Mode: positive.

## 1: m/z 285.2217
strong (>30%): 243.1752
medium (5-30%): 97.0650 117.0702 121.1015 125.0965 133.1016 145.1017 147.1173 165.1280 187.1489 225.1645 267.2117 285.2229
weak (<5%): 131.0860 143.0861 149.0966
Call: Composition C20H29O+; not identified further. Estimated probability 0.99. Eluted at 487 s.
Fragment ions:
- 285.2229 C20H29O+ (precursor)
- 267.2117 C20H27+ (loss of H2O)
- 243.1752 C17H23O+ (loss of C3H6)
- 225.1645 C17H21+ (loss of C3H8O)
- 187.1489 C14H19+ (loss of C6H10O)
- 165.1280 C11H17O+
- 149.0966 C10H13O+
- 147.1173 C11H15+
- 145.1017 C11H13+
- 143.0861 C11H11+
- 133.1016 C10H13+
- 131.0860 C10H11+
- 125.0965 C8H13O+
- 121.1015 C9H13+
- 117.0702 C9H9+
- 97.0650 C6H9O+

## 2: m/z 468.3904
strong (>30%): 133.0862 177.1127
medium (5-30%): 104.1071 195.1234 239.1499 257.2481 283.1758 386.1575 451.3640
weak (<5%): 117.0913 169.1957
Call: Likely formula C24H50O7 ([M+NH4]+, ion C24H54NO7+). Estimated probability 0.99. Eluted at 455 s.
Fragment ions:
- 451.3640 C24H51O7+ (loss of NH3)
- 283.1758 C12H27O7+
- 257.2481 C16H33O2+
- 239.1499 C10H23O6+
- 195.1234 C8H19O5+
- 169.1957 C12H25+
- 117.0913 C6H13O2+
Ranked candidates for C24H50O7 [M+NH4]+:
- Hexaethylene glycol monododecyl ether, CCCCCCCCCCCCOCCOCCOCCOCCOCCOCCO (0.55)
- other (0.45)

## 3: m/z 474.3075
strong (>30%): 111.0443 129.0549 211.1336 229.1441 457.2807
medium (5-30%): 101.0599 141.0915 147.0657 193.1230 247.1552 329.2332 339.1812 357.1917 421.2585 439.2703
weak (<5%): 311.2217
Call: Composition C24H44NO8+; not identified further. Estimated probability 0.97. Eluted at 280 s.
Fragment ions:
- 457.2807 C24H41O8+ (loss of NH3)
- 439.2703 C24H39O7+ (loss of H2O + NH3)
- 421.2585 C24H37O6+ (loss of 2 H2O + NH3)
- 357.1917 C18H29O7+
- 329.2332 C18H33O5+
- 311.2217 C18H31O4+
- 247.1552 C12H23O5+
- 229.1441 C12H21O4+
- 211.1336 C12H19O3+
- 193.1230 C12H17O2+
- 147.0657 C6H11O4+
- 141.0915 C8H13O2+
- 129.0549 C6H9O3+
- 111.0443 C6H7O2+
- 101.0599 C5H9O2+

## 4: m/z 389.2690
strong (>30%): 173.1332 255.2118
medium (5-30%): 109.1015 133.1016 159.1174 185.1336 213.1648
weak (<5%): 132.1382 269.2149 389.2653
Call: Likely formula C24H36O4 ([M+H]+, ion C24H37O4+). Estimated probability 0.98. Eluted at 445 s.
Fragment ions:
- 389.2653 C24H37O4+ (precursor)
- 255.2118 C19H27+
- 213.1648 C16H21+
- 185.1336 C14H17+
- 173.1332 C13H17+
- 159.1174 C12H15+
- 133.1016 C10H13+
- 109.1015 C8H13+
Ranked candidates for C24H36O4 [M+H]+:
- CC(C)c1ccc2c(c1)CCC1C(C)(C(=O)OCCOCCO)CCCC21C (0.48)
- CC(C)c1ccc2c(c1)CCC1CC(C)(C(=O)OCCOCCO)CCC21C (0.10)
- other (0.42)

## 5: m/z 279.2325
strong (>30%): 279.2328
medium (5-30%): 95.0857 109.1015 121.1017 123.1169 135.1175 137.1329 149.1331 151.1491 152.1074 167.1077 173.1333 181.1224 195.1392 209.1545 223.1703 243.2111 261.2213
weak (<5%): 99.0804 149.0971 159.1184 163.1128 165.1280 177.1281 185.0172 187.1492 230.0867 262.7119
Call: Composition C18H31O2+; not identified further. Estimated probability 1.00. Eluted at 277 s.
Fragment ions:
- 279.2328 C18H31O2+ (precursor)
- 261.2213 C18H29O+ (loss of H2O)
- 243.2111 C18H27+ (loss of 2 H2O)
- 223.1703 C14H23O2+ (loss of C4H8)
- 209.1545 C13H21O2+ (loss of C5H10)
- 195.1392 C12H19O2+ (loss of C6H12)
- 181.1224 C11H17O2+ (loss of C7H14)
- 177.1281 C12H17O+
- 167.1077 C10H15O2+
- 165.1280 C11H17O+
- 163.1128 C11H15O+
- 151.1491 C11H19+
- 149.1331 C11H17+
- 149.0971 C10H13O+
- 137.1329 C10H17+
- 135.1175 C10H15+
- 123.1169 C9H15+
- 121.1017 C9H13+
- 109.1015 C8H13+
- 99.0804 C6H11O+
- 95.0857 C7H11+

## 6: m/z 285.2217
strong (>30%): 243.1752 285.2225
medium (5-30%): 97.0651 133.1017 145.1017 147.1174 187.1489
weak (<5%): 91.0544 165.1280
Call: Composition C20H29O+; not identified further. Estimated probability 0.99. Eluted at 476 s.
Fragment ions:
- 285.2225 C20H29O+ (precursor)
- 243.1752 C17H23O+ (loss of C3H6)
- 187.1489 C14H19+ (loss of C6H10O)
- 165.1280 C11H17O+
- 147.1174 C11H15+
- 145.1017 C11H13+
- 133.1017 C10H13+
- 97.0651 C6H9O+
- 91.0544 C7H7+

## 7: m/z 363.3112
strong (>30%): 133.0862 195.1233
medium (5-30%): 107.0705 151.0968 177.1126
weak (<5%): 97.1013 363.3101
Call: Level 2: 3,6,9,12-Tetraoxatetracosan-1-ol | C20H42O5 | [M+H]+ | CCCCCCCCCCCCOCCOCCOCCOCCO The spectrum does not place double bonds or branches. Eluted at 466 s.
Fragment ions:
- 363.3101 C20H43O5+ (precursor)
- 195.1233 C8H19O5+
- 151.0968 C6H15O4+

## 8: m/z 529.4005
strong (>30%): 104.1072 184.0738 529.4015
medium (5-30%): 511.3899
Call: Formula only (level 4): ion C32H53N2O4+; adduct uncertain. Eluted at 498 s.
Fragment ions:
- 529.4015 C32H53N2O4+ (precursor)
- 511.3899 C32H51N2O3+ (loss of H2O)
- 184.0738 C9H12O4+•
- 104.1072 C5H14NO+

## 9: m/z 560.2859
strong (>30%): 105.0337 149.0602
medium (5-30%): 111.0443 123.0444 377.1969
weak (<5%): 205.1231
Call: Likely formula C30H38O9 ([M+NH4]+, ion C30H42NO9+). Estimated probability 0.82. Eluted at 342 s.
Fragment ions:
- 377.1969 C21H29O6+
- 205.1231 C13H17O2+
- 149.0602 C9H9O2+
- 123.0444 C7H7O2+
- 111.0443 C6H7O2+
- 105.0337 C7H5O+

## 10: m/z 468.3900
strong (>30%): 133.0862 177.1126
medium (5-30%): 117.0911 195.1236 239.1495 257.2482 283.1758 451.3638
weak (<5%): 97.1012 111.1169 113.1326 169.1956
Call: Likely formula C24H50O7 ([M+NH4]+, ion C24H54NO7+). Estimated probability 1.00. Eluted at 446 s.
Fragment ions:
- 451.3638 C24H51O7+ (loss of NH3)
- 283.1758 C12H27O7+
- 257.2482 C16H33O2+
- 239.1495 C10H23O6+
- 195.1236 C8H19O5+
- 169.1956 C12H25+
- 117.0911 C6H13O2+
- 113.1326 C8H17+
- 111.1169 C8H15+
- 97.1012 C7H13+
Ranked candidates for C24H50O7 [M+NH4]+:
- Hexaethylene glycol monododecyl ether, CCCCCCCCCCCCOCCOCCOCCOCCOCCOCCO (0.55)
- other (0.45)

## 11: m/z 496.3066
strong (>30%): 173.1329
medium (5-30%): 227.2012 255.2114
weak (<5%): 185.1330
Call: Formula only (level 4): ion C30H42NO5+; adduct uncertain. Eluted at 394 s.
Fragment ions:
- 255.2114 C19H27+
- 227.2012 C14H27O2+
- 185.1330 C14H17+
- 173.1329 C13H17+

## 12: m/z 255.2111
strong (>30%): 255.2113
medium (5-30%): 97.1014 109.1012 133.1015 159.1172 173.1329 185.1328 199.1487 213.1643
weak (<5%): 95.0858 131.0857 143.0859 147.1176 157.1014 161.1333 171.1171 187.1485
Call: Composition C19H27+; not identified further. Estimated probability 1.00. Eluted at 439 s.
Fragment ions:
- 255.2113 C19H27+ (precursor)
- 213.1643 C16H21+ (loss of C3H6)
- 199.1487 C15H19+ (loss of C4H8)
- 187.1485 C14H19+ (loss of C5H8)
- 185.1328 C14H17+ (loss of C5H10)
- 173.1329 C13H17+ (loss of C6H10)
- 171.1171 C13H15+ (loss of C6H12)
- 161.1333 C12H17+ (loss of C7H10)
- 159.1172 C12H15+ (loss of C7H12)
- 157.1014 C12H13+ (loss of C7H14)
- 147.1176 C11H15+
- 143.0859 C11H11+
- 133.1015 C10H13+
- 131.0857 C10H11+
- 109.1012 C8H13+
- 97.1014 C7H13+
- 95.0858 C7H11+
Ranked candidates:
- 18-Norabieta-8,11,13-trien-4-ol, CC(C)c1ccc2c(c1)CCC1C(C)(O)CCCC21C as [M+H-H2O]+ (0.33)
- C=C1CCCC2(C)c3ccc(C(C)C)cc3CCC12 as [M+H]+ (0.17)
- CC1=CCC2(C)c3ccc(C(C)C)cc3CCC2C1 as [M+H]+ (0.04)
- other (0.46)

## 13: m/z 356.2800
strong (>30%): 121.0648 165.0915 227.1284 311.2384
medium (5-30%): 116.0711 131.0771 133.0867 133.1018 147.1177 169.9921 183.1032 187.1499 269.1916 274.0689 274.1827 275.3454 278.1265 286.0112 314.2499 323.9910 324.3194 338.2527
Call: Composition C20H38NO4+; not identified further. Estimated probability 0.98. Eluted at 390 s.
Fragment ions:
- 227.1284 C12H19O4+
- 165.0915 C10H13O2+
- 147.1177 C11H15+
- 133.1018 C10H13+
- 121.0648 C8H9O+
- 116.0711 C5H10NO2+

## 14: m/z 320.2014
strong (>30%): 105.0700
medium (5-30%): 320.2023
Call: Composition C22H26NO+; not identified further. Estimated probability 1.00. Eluted at 453 s.
Fragment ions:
- 320.2023 C22H26NO+ (precursor)
- 105.0700 C8H9+

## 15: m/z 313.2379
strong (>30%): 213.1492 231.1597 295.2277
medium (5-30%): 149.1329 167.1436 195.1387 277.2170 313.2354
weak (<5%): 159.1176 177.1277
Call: Composition C18H33O4+; not identified further. Estimated probability 1.00. Eluted at 424 s.
Fragment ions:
- 313.2354 C18H33O4+ (precursor)
- 295.2277 C18H31O3+ (loss of H2O)
- 277.2170 C18H29O2+ (loss of 2 H2O)
- 231.1597 C12H23O4+ (loss of C6H10)
- 213.1492 C12H21O3+
- 195.1387 C12H19O2+
- 167.1436 C11H19O+
- 159.1176 C12H15+
- 149.1329 C11H17+
Ranked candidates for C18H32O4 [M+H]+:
- C=CCCCCOC(=O)CCCCCCCCCCC(=O)O (in silico) (0.07)
- 1,8-dioxacycloicosane-9,20-dione, O=C1CCCCCCCCCCC(=O)OCCCCCCO1 (0.05)
- other (0.88)

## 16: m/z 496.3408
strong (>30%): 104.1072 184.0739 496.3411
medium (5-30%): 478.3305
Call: Fragments are those of a lysophosphatidylcholine. Mass fits LPC 16:0, C24H50NO7P, as [M+H]+. Eluted at 466 s.
Fragment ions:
- 496.3411 C24H51NO7P+ (precursor)
- 478.3305 C24H49NO6P+ (loss of H2O)
- 184.0739 C5H15NO4P+
- 104.1072 C5H14NO+

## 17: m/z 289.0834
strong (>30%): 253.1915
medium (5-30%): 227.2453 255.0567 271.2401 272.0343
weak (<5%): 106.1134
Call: No confident match or formula. Eluted at 448 s.

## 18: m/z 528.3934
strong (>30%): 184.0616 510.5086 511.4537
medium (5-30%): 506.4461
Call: Unassigned. Eluted at 470 s.

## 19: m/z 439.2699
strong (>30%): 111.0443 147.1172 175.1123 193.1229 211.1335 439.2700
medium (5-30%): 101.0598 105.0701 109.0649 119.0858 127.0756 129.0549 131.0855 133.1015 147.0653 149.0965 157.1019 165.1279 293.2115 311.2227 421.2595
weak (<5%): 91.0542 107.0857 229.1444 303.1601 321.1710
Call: Composition C24H39O7+; not identified further. Estimated probability 0.96. Eluted at 299 s.
Fragment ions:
- 439.2700 C24H39O7+ (precursor)
- 421.2595 C24H37O6+ (loss of H2O)
- 321.1710 C18H25O5+
- 311.2227 C18H31O4+
- 293.2115 C18H29O3+
- 229.1444 C12H21O4+
- 211.1335 C12H19O3+
- 193.1229 C12H17O2+
- 175.1123 C12H15O+
- 165.1279 C11H17O+
- 157.1019 C12H13+
- 149.0965 C10H13O+
- 147.1172 C11H15+
- 147.0653 C6H11O4+
- 133.1015 C10H13+
- 131.0855 C10H11+
- 129.0549 C6H9O3+
- 127.0756 C7H11O2+
- 119.0858 C9H11+
- 111.0443 C6H7O2+
- 109.0649 C7H9O+
- 107.0857 C8H11+
- 105.0701 C8H9+
- 101.0598 C5H9O2+
- 91.0542 C7H7+

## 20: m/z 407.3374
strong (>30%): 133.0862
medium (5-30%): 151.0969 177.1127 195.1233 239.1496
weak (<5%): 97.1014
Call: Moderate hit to Laureth-5, CCCCCCCCCCCCOCCOCCOCCOCCOCCO; C22H46O6 as [M+H]+. The formula is firmer than the structure. The spectrum does not place double bonds or branches. Eluted at 458 s.
Fragment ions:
- 239.1496 C10H23O6+
- 195.1233 C8H19O5+
- 151.0969 C6H15O4+
- 97.1014 C7H13+

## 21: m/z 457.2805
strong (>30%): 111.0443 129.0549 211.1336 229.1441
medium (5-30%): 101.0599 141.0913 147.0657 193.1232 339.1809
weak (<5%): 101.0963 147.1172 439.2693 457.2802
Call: Ion formula probably C24H41O8+. Estimated probability 0.82. Eluted at 308 s.
Fragment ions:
- 457.2802 C24H41O8+ (precursor)
- 439.2693 C24H39O7+ (loss of H2O)
- 339.1809 C18H27O6+
- 229.1441 C12H21O4+
- 211.1336 C12H19O3+
- 193.1232 C12H17O2+
- 147.1172 C11H15+
- 147.0657 C6H11O4+
- 141.0913 C8H13O2+
- 129.0549 C6H9O3+
- 111.0443 C6H7O2+
- 101.0963 C6H13O+
- 101.0599 C5H9O2+

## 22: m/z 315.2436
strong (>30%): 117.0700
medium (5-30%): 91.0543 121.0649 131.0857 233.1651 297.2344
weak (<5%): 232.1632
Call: Likely formula C20H30N2O ([M+H]+, ion C20H31N2O+). Estimated probability 0.90. Eluted at 421 s.
Fragment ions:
- 233.1651 C14H21N2O+ (loss of C6H10)
- 131.0857 C10H11+
- 121.0649 C8H9O+
- 117.0700 C9H9+
- 91.0543 C7H7+
Ranked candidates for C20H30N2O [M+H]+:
- OC1C2CCN(CC2)C1CNC1(c2ccccc2)CCCCC1 (0.08)
- CCC1CN(C(=O)C(C)C)CCC1NCC=Cc1ccccc1 (0.04)
- other (0.88)

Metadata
Organism: Homo sapiens
MS platform: LTQ Orbitrap Velos
Material: cells
Treatment: mock infection
Strain: HEK293T-ACE2
Study: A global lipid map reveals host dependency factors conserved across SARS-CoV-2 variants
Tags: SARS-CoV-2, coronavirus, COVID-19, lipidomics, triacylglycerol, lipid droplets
